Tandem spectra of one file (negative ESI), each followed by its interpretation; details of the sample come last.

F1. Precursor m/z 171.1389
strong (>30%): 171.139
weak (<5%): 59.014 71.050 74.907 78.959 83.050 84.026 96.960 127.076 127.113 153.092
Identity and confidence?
Likely formula C10H20O2 ([M-H]-, ion C10H19O2-). Observed at 717 s. Collision energy 40.
Peak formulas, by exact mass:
59.014: C2H3O2- (C8H16 lost)
71.050: C4H7O- (C6H12O lost)
83.050: C5H7O- (C5H12O lost)
127.076: C7H11O2- (C3H8 lost)
127.113: C8H15O- (C2H4O lost)
171.139: C10H19O2- precursor

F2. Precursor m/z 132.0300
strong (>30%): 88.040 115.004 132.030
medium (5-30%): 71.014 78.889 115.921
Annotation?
Composition C4H6NO4-; not identified further. Likely class: Carboxylic acids and derivatives. Observed at 718 s. Collision energy 40.
Peak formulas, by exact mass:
71.014: C3H3O2- (CH3NO2 lost)
88.040: C3H6NO2- (CO2 lost)
115.004: C4H3O4- (NH3 lost)
132.030: C4H6NO4- precursor

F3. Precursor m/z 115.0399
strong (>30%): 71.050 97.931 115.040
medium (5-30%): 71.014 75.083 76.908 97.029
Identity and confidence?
Likely formula C5H8O3 ([M-H]-, ion C5H7O3-). Observed at 722 s. Collision energy 40.
Peak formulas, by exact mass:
71.014: C3H3O2- (C2H4O lost)
71.050: C4H7O- (CO2 lost)
97.029: C5H5O2- (H2O lost)
115.040: C5H7O3- precursor
Possible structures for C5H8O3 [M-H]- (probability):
0.15 5-oxopentanoate, O=CCCCC(=O)O
0.07 4-hydroxypent-2-enoic acid, CC(O)C=CC(=O)O
0.07 3-hydroxypent-3-enoic acid, CC=C(O)CC(=O)O
0.71 not listed

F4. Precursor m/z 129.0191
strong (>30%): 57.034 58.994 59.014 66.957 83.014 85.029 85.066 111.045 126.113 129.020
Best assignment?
Composition C5H5O4-; not identified further. Observed at 728 s. Collision energy 40.
Peak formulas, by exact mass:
57.034: C3H5O- (C2O3 lost)
59.014: C2H3O2- (C3H2O2 lost)
83.014: C4H3O2- (CH2O2 lost)
85.029: C4H5O2- (CO2 lost)
129.020: C5H5O4- precursor

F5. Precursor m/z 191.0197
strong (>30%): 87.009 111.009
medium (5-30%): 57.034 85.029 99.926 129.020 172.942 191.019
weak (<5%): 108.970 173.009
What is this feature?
C6H8O7, seen as [M-H]-. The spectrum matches Citric acid, O=C(O)CC(O)(CC(=O)O)C(=O)O (MSI level 2). Regioisomers cannot be ruled out by MS2. Observed at 727 s. Collision energy 40.
Peak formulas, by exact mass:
57.034: C3H5O- (C3H2O6 lost)
85.029: C4H5O2- (C2H2O5 lost)
87.009: C3H3O3- (C3H4O4 lost)
111.009: C5H3O3- (CH4O4 lost)
129.020: C5H5O4- (CH2O3 lost)
173.009: C6H5O6- (H2O lost)
191.019: C6H7O7- precursor

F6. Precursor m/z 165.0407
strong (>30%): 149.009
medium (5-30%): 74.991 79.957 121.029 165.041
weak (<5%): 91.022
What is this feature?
No annotation. Observed at 725 s. Collision energy 40.

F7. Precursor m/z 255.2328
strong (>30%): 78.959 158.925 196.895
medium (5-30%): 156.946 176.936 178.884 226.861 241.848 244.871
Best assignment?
No confident match or formula. Observed at 729 s. Collision energy 40.

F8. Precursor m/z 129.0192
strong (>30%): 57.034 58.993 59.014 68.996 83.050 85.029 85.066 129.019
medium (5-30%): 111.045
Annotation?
Composition C5H5O4-; not identified further. Observed at 716 s. Collision energy 40.
Peak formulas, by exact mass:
57.034: C3H5O- (C2O3 lost)
59.014: C2H3O2- (C3H2O2 lost)
85.029: C4H5O2- (CO2 lost)
129.019: C5H5O4- precursor

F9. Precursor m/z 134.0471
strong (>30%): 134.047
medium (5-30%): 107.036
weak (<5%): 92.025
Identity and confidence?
Composition C5H4N5-; not identified further. Observed at 721 s. Collision energy 40.
Peak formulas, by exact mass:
92.025: C4H2N3- (CH2N2 lost)
107.036: C4H3N4- (HCN lost)
134.047: C5H4N5- precursor

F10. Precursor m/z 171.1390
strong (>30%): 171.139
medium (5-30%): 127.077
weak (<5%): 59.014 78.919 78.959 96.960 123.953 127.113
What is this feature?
Likely formula C10H20O2 ([M-H]-, ion C10H19O2-). Observed at 728 s. Collision energy 40.
Peak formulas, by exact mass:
59.014: C2H3O2- (C8H16 lost)
127.077: C7H11O2- (C3H8 lost)
127.113: C8H15O- (C2H4O lost)
171.139: C10H19O2- precursor

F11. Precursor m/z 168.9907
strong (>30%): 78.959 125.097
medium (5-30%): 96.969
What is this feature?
Likely formula C3H7O6P ([M-H]-, ion C3H6O6P-). Observed at 717 s. Collision energy 40.
Peak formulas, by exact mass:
78.959: O3P- (C3H6O3 lost)
96.969: H2O4P- (C3H4O2 lost)
Possible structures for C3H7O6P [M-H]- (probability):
0.44 Glyceraldehyde 3-phosphate, O=CC(O)COP(=O)(O)O
0.56 not listed

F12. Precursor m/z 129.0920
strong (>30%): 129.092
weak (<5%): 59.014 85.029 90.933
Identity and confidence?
Likely formula C7H14O2 ([M-H]-, ion C7H13O2-). Likely class: Fatty Acyls. Observed at 725 s. Collision energy 40.
Peak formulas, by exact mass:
59.014: C2H3O2- (C5H10 lost)
85.029: C4H5O2- (C3H8 lost)
129.092: C7H13O2- precursor
Possible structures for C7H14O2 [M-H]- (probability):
0.06 3,4-dimethyl valeric acid, CC(C)C(C)CC(=O)O
0.04 2,2-Dimethylpentanoic acid, CCCC(C)(C)C(=O)O
0.90 not listed

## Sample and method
MS platform: Thermo Q Exactive HF-X Orbitrap
Run type: pooled QC
Method: data-dependent MS/MS, negative mode
This injection: material: Brain; chromatography: HILIC; SeQuant ZIC- pHILIC (150 x 2.1mm,5um)
Data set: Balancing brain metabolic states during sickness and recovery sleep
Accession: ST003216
